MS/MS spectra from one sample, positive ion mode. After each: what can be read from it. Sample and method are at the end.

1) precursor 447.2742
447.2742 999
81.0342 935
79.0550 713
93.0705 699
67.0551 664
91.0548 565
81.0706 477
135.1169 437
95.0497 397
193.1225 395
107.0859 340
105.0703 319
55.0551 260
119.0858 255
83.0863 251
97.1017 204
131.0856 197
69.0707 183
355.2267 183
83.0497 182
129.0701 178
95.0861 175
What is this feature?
Composition C26H39O6+; not identified further. Estimated probability 0.99. Collision energy 27.5.
Peak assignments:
55.0551: C4H7+
67.0551: C5H7+
69.0707: C5H9+
79.0550: C6H7+
81.0342: C5H5O+
81.0706: C6H9+
83.0497: C5H7O+
83.0863: C6H11+
91.0548: C7H7+
93.0705: C7H9+
95.0497: C6H7O+
95.0861: C7H11+
97.1017: C7H13+
105.0703: C8H9+
107.0859: C8H11+
119.0858: C9H11+
129.0701: C10H9+
131.0856: C10H11+
135.1169: C10H15+
193.1225: C12H17O2+
355.2267: C23H31O3+ loss of C3H8O3
447.2742: precursor

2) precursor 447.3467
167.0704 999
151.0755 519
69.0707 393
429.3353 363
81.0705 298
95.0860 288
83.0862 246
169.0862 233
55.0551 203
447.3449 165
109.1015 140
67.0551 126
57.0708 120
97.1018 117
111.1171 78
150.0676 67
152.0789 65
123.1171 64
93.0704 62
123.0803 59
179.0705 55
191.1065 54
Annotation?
Composition C28H47O4+; not identified further. Estimated probability 0.99. Collision energy 27.5.
Peak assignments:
55.0551: C4H7+
57.0708: C4H9+
67.0551: C5H7+
69.0707: C5H9+
81.0705: C6H9+
83.0862: C6H11+
93.0704: C7H9+
95.0860: C7H11+
97.1018: C7H13+
109.1015: C8H13+
111.1171: C8H15+
123.0803: C8H11O+
123.1171: C9H15+
151.0755: C9H11O2+
167.0704: C9H11O3+
169.0862: C9H13O3+
179.0705: C10H11O3+
191.1065: C12H15O2+
447.3449: precursor

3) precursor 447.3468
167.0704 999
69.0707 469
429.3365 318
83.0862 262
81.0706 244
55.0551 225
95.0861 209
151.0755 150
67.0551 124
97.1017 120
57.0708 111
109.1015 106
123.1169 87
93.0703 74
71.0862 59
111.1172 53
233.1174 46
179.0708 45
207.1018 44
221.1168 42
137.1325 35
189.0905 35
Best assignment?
Composition C28H47O4+; not identified further. Estimated probability 0.99. Collision energy 27.5.
Peak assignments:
55.0551: C4H7+
57.0708: C4H9+
67.0551: C5H7+
69.0707: C5H9+
71.0862: C5H11+
81.0706: C6H9+
83.0862: C6H11+
93.0703: C7H9+
95.0861: C7H11+
97.1017: C7H13+
109.1015: C8H13+
111.1172: C8H15+
123.1169: C9H15+
151.0755: C9H11O2+
167.0704: C9H11O3+
179.0708: C10H11O3+
207.1018: C12H15O3+
221.1168: C13H17O3+
233.1174: C14H17O3+
429.3365: C28H45O3+ loss of H2O

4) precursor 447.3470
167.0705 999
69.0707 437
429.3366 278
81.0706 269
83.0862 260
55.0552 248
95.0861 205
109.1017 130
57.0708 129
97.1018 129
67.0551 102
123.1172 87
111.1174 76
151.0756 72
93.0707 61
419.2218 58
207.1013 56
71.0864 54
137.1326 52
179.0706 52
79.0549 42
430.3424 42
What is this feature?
Composition C28H47O4+; not identified further. Estimated probability 0.99. Collision energy 27.5.
Peak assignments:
55.0552: C4H7+
57.0708: C4H9+
67.0551: C5H7+
69.0707: C5H9+
71.0864: C5H11+
79.0549: C6H7+
81.0706: C6H9+
83.0862: C6H11+
93.0707: C7H9+
95.0861: C7H11+
97.1018: C7H13+
109.1017: C8H13+
111.1174: C8H15+
123.1172: C9H15+
137.1326: C10H17+
151.0756: C9H11O2+
167.0705: C9H11O3+
179.0706: C10H11O3+
207.1013: C12H15O3+
429.3366: C28H45O3+ loss of H2O

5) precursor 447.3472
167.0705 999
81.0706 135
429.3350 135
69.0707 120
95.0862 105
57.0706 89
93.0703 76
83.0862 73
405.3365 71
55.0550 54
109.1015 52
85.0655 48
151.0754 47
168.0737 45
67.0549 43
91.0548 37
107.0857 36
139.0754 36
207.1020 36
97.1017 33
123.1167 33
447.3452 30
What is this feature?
Composition C28H47O4+; not identified further. Estimated probability 0.99. Collision energy 27.5.
Peak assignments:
55.0550: C4H7+
57.0706: C4H9+
67.0549: C5H7+
69.0707: C5H9+
81.0706: C6H9+
83.0862: C6H11+
85.0655: C5H9O+
93.0703: C7H9+
95.0862: C7H11+
109.1015: C8H13+
151.0754: C9H11O2+
167.0705: C9H11O3+
405.3365: C26H45O3+ loss of C2H2O
447.3452: precursor

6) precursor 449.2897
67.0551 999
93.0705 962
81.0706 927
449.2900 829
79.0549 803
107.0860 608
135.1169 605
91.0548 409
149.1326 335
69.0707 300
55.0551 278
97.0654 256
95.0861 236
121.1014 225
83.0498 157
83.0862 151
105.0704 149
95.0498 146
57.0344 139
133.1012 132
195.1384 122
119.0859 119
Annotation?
Composition C26H41O6+; not identified further. Estimated probability 0.99. Collision energy 27.5.
Peak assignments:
55.0551: C4H7+
57.0344: C3H5O+
67.0551: C5H7+
69.0707: C5H9+
79.0549: C6H7+
81.0706: C6H9+
83.0498: C5H7O+
83.0862: C6H11+
91.0548: C7H7+
93.0705: C7H9+
95.0498: C6H7O+
95.0861: C7H11+
97.0654: C6H9O+
105.0704: C8H9+
107.0860: C8H11+
119.0859: C9H11+
121.1014: C9H13+
133.1012: C10H13+
135.1169: C10H15+
149.1326: C11H17+
195.1384: C12H19O2+
449.2900: precursor

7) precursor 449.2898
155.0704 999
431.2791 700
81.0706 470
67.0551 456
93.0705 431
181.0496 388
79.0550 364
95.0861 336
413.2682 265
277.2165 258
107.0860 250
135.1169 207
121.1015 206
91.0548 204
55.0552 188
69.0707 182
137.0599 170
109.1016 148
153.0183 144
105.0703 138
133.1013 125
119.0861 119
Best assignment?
Composition C26H41O6+; not identified further. Estimated probability 0.95. Collision energy 27.5.
Chance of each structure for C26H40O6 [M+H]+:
0.13 Cc1c(O)c(C)c2c(c1O)C(=O)CC(O)(CCCCCCCCCC=CCCCCO)O2 (in silico)
0.87 other
Peak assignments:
55.0552: C4H7+
67.0551: C5H7+
69.0707: C5H9+
79.0550: C6H7+
81.0706: C6H9+
91.0548: C7H7+
93.0705: C7H9+
95.0861: C7H11+
105.0703: C8H9+
107.0860: C8H11+
109.1016: C8H13+
119.0861: C9H11+
121.1015: C9H13+
133.1013: C10H13+
135.1169: C10H15+
137.0599: C8H9O2+
153.0183: C7H5O4+
155.0704: C8H11O3+
181.0496: C9H9O4+
277.2165: C18H29O2+ loss of C8H12O4
413.2682: C26H37O4+ loss of 2 H2O
431.2791: C26H39O5+ loss of H2O

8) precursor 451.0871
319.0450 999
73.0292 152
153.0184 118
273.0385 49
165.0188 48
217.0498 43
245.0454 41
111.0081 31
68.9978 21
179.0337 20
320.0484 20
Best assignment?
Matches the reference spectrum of Myricetin-3-O-xyloside. Formula C20H18O12, ion [M+H]+, structure C1(O)C(O)COC(Oc2c(-c3cc(O)c(O)c(O)c3)oc3cc(O)cc(O)c3c2=O)C1O. No standard was run, so an isomer is possible. Collision energy 27.5.
Peak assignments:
73.0292: C3H5O2+
111.0081: C5H3O3+
153.0184: C7H5O4+
165.0188: C8H5O4+
179.0337: C9H7O4+
217.0498: C12H9O4+
245.0454: C13H9O5+
319.0450: C15H11O8+ loss of C5H8O4

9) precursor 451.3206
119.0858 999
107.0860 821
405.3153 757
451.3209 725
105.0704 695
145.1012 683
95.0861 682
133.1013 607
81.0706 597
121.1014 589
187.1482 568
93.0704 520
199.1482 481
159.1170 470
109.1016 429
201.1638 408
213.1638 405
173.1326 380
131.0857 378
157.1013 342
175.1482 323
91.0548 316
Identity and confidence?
Level 3: related to the [M+H]+ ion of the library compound, CC1(C(=O)O)CCC2(C)CCC3(C)C(=C2C1)CC(=O)C1C2(C)CCC(=O)C(C)(C)C2CCC13C, with -H2O (-18.0106 Da). That gives C30H43O3+. Most simply water lost: an anhydro form, or an in-source dehydration ion of the same compound, position undetermined. The link is tentative. Collision energy 27.5.
Peak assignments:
81.0706: C6H9+
91.0548: C7H7+
93.0704: C7H9+
95.0861: C7H11+
105.0704: C8H9+
107.0860: C8H11+
109.1016: C8H13+
119.0858: C9H11+
121.1014: C9H13+
131.0857: C10H11+
133.1013: C10H13+
145.1012: C11H13+
157.1013: C12H13+
159.1170: C12H15+
173.1326: C13H17+
175.1482: C13H19+
187.1482: C14H19+
199.1482: C15H19+
405.3153: C29H41O+ loss of CH2O2
451.3209: precursor

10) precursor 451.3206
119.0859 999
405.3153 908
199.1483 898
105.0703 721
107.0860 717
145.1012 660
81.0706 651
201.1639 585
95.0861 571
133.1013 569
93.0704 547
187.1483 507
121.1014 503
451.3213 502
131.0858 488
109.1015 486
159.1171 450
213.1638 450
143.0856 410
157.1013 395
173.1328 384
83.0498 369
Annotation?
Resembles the [M+H]+ spectrum of a known compound (CC1(C(=O)O)CCC2(C)CCC3(C)C(=C2C1)CC(=O)C1C2(C)CCC(=O)C(C)(C)C2CCC13C, m/z 469.3312); the precursor differs by -H2O. Ion formula C30H43O3+. Treat the relationship as a lead only. Collision energy 27.5.
Peak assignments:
81.0706: C6H9+
83.0498: C5H7O+
93.0704: C7H9+
95.0861: C7H11+
105.0703: C8H9+
107.0860: C8H11+
109.1015: C8H13+
119.0859: C9H11+
121.1014: C9H13+
131.0858: C10H11+
133.1013: C10H13+
143.0856: C11H11+
145.1012: C11H13+
157.1013: C12H13+
159.1171: C12H15+
173.1328: C13H17+
187.1483: C14H19+
199.1483: C15H19+
405.3153: C29H41O+ loss of CH2O2
451.3213: precursor

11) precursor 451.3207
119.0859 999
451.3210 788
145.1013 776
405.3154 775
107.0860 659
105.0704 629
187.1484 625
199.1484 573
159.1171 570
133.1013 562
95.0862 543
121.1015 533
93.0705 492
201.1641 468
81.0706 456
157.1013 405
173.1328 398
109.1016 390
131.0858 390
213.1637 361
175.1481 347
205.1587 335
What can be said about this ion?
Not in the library, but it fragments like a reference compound (CC1(C(=O)O)CCC2(C)CCC3(C)C(=C2C1)CC(=O)C1C2(C)CCC(=O)C(C)(C)C2CCC13C) offset by -18.0106 = -H2O. Ion formula C30H43O3+. Reads as water lost: an anhydro form, or an in-source dehydration ion of the same compound. The link is tentative. Collision energy 27.5.
Peak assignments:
81.0706: C6H9+
93.0705: C7H9+
95.0862: C7H11+
105.0704: C8H9+
107.0860: C8H11+
109.1016: C8H13+
119.0859: C9H11+
121.1015: C9H13+
131.0858: C10H11+
133.1013: C10H13+
145.1013: C11H13+
157.1013: C12H13+
159.1171: C12H15+
173.1328: C13H17+
175.1481: C13H19+
187.1484: C14H19+
199.1484: C15H19+
405.3154: C29H41O+ loss of CH2O2
451.3210: precursor

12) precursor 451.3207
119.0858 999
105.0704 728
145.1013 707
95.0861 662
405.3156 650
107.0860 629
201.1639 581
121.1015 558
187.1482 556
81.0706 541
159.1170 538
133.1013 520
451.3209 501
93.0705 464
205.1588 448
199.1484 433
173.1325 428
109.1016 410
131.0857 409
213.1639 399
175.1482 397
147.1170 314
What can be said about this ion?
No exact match. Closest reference: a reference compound, CC1(C(=O)O)CCC2(C)CCC3(C)C(=C2C1)CC(=O)C1C2(C)CCC(=O)C(C)(C)C2CCC13C ([M+H]+ 469.3312), shifted by -18.0106 (-H2O). Ion formula C30H43O3+. Reads as water lost: an anhydro form, or an in-source dehydration ion of the same compound. Treat the relationship as a lead only. Collision energy 27.5.
Peak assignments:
81.0706: C6H9+
93.0705: C7H9+
95.0861: C7H11+
105.0704: C8H9+
107.0860: C8H11+
109.1016: C8H13+
119.0858: C9H11+
121.1015: C9H13+
131.0857: C10H11+
133.1013: C10H13+
145.1013: C11H13+
147.1170: C11H15+
159.1170: C12H15+
173.1325: C13H17+
175.1482: C13H19+
187.1482: C14H19+
199.1484: C15H19+
405.3156: C29H41O+ loss of CH2O2
451.3209: precursor

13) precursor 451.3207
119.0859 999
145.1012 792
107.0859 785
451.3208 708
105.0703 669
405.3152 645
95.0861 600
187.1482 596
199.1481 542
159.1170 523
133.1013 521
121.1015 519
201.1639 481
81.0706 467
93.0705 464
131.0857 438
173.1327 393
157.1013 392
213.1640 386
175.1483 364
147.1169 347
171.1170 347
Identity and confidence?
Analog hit: a known compound | CC1(C(=O)O)CCC2(C)CCC3(C)C(=C2C1)CC(=O)C1C2(C)CCC(=O)C(C)(C)C2CCC13C | [M+H]+ | delta -18.0106 | -H2O. Ion formula C30H43O3+. Reads as water lost: an anhydro form, or an in-source dehydration ion of the same compound. Treat the relationship as a lead only. Collision energy 27.5.
Peak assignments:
81.0706: C6H9+
93.0705: C7H9+
95.0861: C7H11+
105.0703: C8H9+
107.0859: C8H11+
119.0859: C9H11+
121.1015: C9H13+
131.0857: C10H11+
133.1013: C10H13+
145.1012: C11H13+
147.1169: C11H15+
157.1013: C12H13+
159.1170: C12H15+
171.1170: C13H15+
173.1327: C13H17+
175.1483: C13H19+
187.1482: C14H19+
199.1481: C15H19+
405.3152: C29H41O+ loss of CH2O2
451.3208: precursor

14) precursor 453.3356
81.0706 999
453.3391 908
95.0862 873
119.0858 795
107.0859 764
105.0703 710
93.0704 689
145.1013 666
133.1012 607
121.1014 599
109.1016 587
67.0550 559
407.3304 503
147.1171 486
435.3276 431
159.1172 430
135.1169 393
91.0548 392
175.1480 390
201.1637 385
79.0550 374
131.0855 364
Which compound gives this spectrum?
Composition C30H45O3+; not identified further. Class: Prenol lipids. Estimated probability 1.00. Collision energy 27.5.
Peak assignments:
67.0550: C5H7+
79.0550: C6H7+
81.0706: C6H9+
91.0548: C7H7+
93.0704: C7H9+
95.0862: C7H11+
105.0703: C8H9+
107.0859: C8H11+
109.1016: C8H13+
119.0858: C9H11+
121.1014: C9H13+
131.0855: C10H11+
133.1012: C10H13+
135.1169: C10H15+
145.1013: C11H13+
147.1171: C11H15+
159.1172: C12H15+
175.1480: C13H19+
201.1637: C15H21+
407.3304: C29H43O+ loss of CH2O2
435.3276: C30H43O2+ loss of H2O
453.3391: precursor

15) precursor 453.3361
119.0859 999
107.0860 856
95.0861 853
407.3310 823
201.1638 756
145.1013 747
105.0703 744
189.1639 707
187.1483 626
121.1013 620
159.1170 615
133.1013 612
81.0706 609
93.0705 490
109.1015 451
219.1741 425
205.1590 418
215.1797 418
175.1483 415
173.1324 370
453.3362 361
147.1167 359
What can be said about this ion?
Composition C30H45O3+; not identified further. Class: Prenol lipids. Estimated probability 1.00. Collision energy 27.5.
Peak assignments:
81.0706: C6H9+
93.0705: C7H9+
95.0861: C7H11+
105.0703: C8H9+
107.0860: C8H11+
109.1015: C8H13+
119.0859: C9H11+
121.1013: C9H13+
133.1013: C10H13+
145.1013: C11H13+
147.1167: C11H15+
159.1170: C12H15+
173.1324: C13H17+
175.1483: C13H19+
187.1483: C14H19+
189.1639: C14H21+
201.1638: C15H21+
205.1590: C14H21O+
215.1797: C16H23+
219.1741: C15H23O+
407.3310: C29H43O+ loss of CH2O2
453.3362: precursor

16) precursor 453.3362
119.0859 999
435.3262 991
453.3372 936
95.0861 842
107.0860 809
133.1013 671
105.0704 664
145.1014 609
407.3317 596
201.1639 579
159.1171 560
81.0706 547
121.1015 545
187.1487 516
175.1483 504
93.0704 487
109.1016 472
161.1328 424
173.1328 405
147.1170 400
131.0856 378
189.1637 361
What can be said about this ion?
Composition C30H45O3+; not identified further. Estimated probability 1.00. Collision energy 27.5.
Peak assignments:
81.0706: C6H9+
93.0704: C7H9+
95.0861: C7H11+
105.0704: C8H9+
107.0860: C8H11+
109.1016: C8H13+
119.0859: C9H11+
121.1015: C9H13+
131.0856: C10H11+
133.1013: C10H13+
145.1014: C11H13+
147.1170: C11H15+
159.1171: C12H15+
161.1328: C12H17+
173.1328: C13H17+
175.1483: C13H19+
187.1487: C14H19+
189.1637: C14H21+
201.1639: C15H21+
407.3317: C29H43O+ loss of CH2O2
435.3262: C30H43O2+ loss of H2O
453.3372: precursor

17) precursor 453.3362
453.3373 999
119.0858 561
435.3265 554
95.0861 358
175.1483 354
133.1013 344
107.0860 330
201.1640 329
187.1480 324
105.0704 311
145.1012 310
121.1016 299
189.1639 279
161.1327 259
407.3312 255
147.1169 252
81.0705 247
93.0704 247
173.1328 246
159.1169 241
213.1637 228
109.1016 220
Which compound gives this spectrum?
Composition C30H45O3+; not identified further. Class: Prenol lipids. Estimated probability 1.00. Collision energy 27.5.
Peak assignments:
81.0705: C6H9+
93.0704: C7H9+
95.0861: C7H11+
105.0704: C8H9+
107.0860: C8H11+
109.1016: C8H13+
119.0858: C9H11+
121.1016: C9H13+
133.1013: C10H13+
145.1012: C11H13+
147.1169: C11H15+
159.1169: C12H15+
161.1327: C12H17+
173.1328: C13H17+
175.1483: C13H19+
187.1480: C14H19+
189.1639: C14H21+
201.1640: C15H21+
213.1637: C16H21+
407.3312: C29H43O+ loss of CH2O2
435.3265: C30H43O2+ loss of H2O
453.3373: precursor

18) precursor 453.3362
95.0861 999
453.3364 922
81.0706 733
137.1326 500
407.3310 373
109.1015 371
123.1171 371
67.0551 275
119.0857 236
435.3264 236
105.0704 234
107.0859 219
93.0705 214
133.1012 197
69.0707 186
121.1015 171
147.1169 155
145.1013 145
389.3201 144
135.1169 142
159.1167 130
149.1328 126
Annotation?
Composition C30H45O3+; not identified further. Estimated probability 1.00. Collision energy 27.5.
Peak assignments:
67.0551: C5H7+
69.0707: C5H9+
81.0706: C6H9+
93.0705: C7H9+
95.0861: C7H11+
105.0704: C8H9+
107.0859: C8H11+
109.1015: C8H13+
119.0857: C9H11+
121.1015: C9H13+
123.1171: C9H15+
133.1012: C10H13+
135.1169: C10H15+
137.1326: C10H17+
145.1013: C11H13+
147.1169: C11H15+
149.1328: C11H17+
159.1167: C12H15+
389.3201: C29H41+ loss of CH2O2 + H2O
407.3310: C29H43O+ loss of CH2O2
435.3264: C30H43O2+ loss of H2O
453.3364: precursor

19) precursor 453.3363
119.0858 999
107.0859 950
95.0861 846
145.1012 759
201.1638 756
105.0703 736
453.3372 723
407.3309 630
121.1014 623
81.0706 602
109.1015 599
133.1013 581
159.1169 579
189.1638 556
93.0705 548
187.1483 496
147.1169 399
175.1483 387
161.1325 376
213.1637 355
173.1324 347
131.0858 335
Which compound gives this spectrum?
Composition C30H45O3+; not identified further. Estimated probability 1.00. Collision energy 27.5.
Peak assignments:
81.0706: C6H9+
93.0705: C7H9+
95.0861: C7H11+
105.0703: C8H9+
107.0859: C8H11+
109.1015: C8H13+
119.0858: C9H11+
121.1014: C9H13+
131.0858: C10H11+
133.1013: C10H13+
145.1012: C11H13+
147.1169: C11H15+
159.1169: C12H15+
161.1325: C12H17+
173.1324: C13H17+
175.1483: C13H19+
187.1483: C14H19+
189.1638: C14H21+
201.1638: C15H21+
213.1637: C16H21+
407.3309: C29H43O+ loss of CH2O2
453.3372: precursor

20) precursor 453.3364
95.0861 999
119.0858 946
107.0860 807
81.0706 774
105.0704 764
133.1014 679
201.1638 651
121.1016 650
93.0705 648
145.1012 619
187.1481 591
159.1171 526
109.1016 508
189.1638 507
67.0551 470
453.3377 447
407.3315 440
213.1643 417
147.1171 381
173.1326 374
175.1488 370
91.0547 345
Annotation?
Composition C30H45O3+; not identified further. Estimated probability 1.00. Collision energy 27.5.
Peak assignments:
67.0551: C5H7+
81.0706: C6H9+
91.0547: C7H7+
93.0705: C7H9+
95.0861: C7H11+
105.0704: C8H9+
107.0860: C8H11+
109.1016: C8H13+
119.0858: C9H11+
121.1016: C9H13+
133.1014: C10H13+
145.1012: C11H13+
147.1171: C11H15+
159.1171: C12H15+
173.1326: C13H17+
175.1488: C13H19+
187.1481: C14H19+
189.1638: C14H21+
201.1638: C15H21+
213.1643: C16H21+
407.3315: C29H43O+ loss of CH2O2
453.3377: precursor

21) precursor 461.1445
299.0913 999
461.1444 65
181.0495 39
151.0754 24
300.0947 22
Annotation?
Ion C23H25O10+, likely [M+H]+ of C23H24O10; structure open. Estimated probability 0.94. Collision energy 27.5.
Chance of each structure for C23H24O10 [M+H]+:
0.10 6,4'-Dimethoxyisoflavone-7-glucoside, COc1ccc(-c2coc3cc(OC4OC(CO)C(O)C(O)C4O)c(OC)cc3c2=O)cc1
0.90 other
Peak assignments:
299.0913: C17H15O5+ loss of C6H10O5
461.1444: precursor

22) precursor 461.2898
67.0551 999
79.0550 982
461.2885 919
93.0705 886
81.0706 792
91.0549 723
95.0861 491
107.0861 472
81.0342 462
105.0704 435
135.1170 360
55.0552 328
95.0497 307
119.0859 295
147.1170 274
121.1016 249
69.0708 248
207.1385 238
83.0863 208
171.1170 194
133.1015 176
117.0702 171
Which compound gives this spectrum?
Composition C27H41O6+; not identified further. Estimated probability 0.97. Collision energy 27.5.
Peak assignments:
55.0552: C4H7+
67.0551: C5H7+
69.0708: C5H9+
79.0550: C6H7+
81.0342: C5H5O+
81.0706: C6H9+
83.0863: C6H11+
91.0549: C7H7+
93.0705: C7H9+
95.0497: C6H7O+
95.0861: C7H11+
105.0704: C8H9+
107.0861: C8H11+
117.0702: C9H9+
119.0859: C9H11+
121.1016: C9H13+
133.1015: C10H13+
135.1170: C10H15+
147.1170: C11H15+
171.1170: C13H15+
207.1385: C13H19O2+
461.2885: precursor

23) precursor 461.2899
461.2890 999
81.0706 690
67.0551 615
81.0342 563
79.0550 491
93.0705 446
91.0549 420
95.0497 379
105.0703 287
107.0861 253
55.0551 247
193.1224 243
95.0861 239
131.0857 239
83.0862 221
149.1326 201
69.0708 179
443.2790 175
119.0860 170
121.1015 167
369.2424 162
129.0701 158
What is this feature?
Composition C27H41O6+; not identified further. Estimated probability 0.97. Collision energy 27.5.
Peak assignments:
55.0551: C4H7+
67.0551: C5H7+
69.0708: C5H9+
79.0550: C6H7+
81.0342: C5H5O+
81.0706: C6H9+
83.0862: C6H11+
91.0549: C7H7+
93.0705: C7H9+
95.0497: C6H7O+
95.0861: C7H11+
105.0703: C8H9+
107.0861: C8H11+
119.0860: C9H11+
121.1015: C9H13+
129.0701: C10H9+
131.0857: C10H11+
149.1326: C11H17+
193.1224: C12H17O2+
369.2424: C24H33O3+ loss of C3H8O3
443.2790: C27H39O5+ loss of H2O
461.2890: precursor

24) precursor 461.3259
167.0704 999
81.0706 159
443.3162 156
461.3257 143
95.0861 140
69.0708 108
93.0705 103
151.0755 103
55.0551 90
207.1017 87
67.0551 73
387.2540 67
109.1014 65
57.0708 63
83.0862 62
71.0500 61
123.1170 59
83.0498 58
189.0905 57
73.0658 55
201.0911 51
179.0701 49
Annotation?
Composition C28H45O5+; not identified further. Estimated probability 0.99. Collision energy 27.5.
Peak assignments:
55.0551: C4H7+
57.0708: C4H9+
67.0551: C5H7+
69.0708: C5H9+
71.0500: C4H7O+
73.0658: C4H9O+
81.0706: C6H9+
83.0498: C5H7O+
83.0862: C6H11+
93.0705: C7H9+
95.0861: C7H11+
109.1014: C8H13+
123.1170: C9H15+
151.0755: C9H11O2+
167.0704: C9H11O3+
179.0701: C10H11O3+
189.0905: C12H13O2+
201.0911: C13H13O2+
207.1017: C12H15O3+
387.2540: C24H35O4+ loss of C4H10O
443.3162: C28H43O4+ loss of H2O
461.3257: precursor

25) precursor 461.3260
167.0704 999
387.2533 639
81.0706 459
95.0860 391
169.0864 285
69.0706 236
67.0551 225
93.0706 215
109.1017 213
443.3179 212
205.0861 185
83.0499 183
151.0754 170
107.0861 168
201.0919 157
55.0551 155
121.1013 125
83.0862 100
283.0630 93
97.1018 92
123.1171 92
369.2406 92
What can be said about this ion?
Composition C28H45O5+; not identified further. Estimated probability 0.99. Collision energy 27.5.
Peak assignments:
55.0551: C4H7+
67.0551: C5H7+
69.0706: C5H9+
81.0706: C6H9+
83.0499: C5H7O+
83.0862: C6H11+
93.0706: C7H9+
95.0860: C7H11+
97.1018: C7H13+
107.0861: C8H11+
109.1017: C8H13+
121.1013: C9H13+
123.1171: C9H15+
151.0754: C9H11O2+
167.0704: C9H11O3+
169.0864: C9H13O3+
201.0919: C13H13O2+
205.0861: C12H13O3+
387.2533: C24H35O4+ loss of C4H10O

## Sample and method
Species named by the depositors: Syzygium hancei
MS platform: Q Exactive
Project: Reference metabolome of Syzygium hancei, several tissues, redundant spectra removed
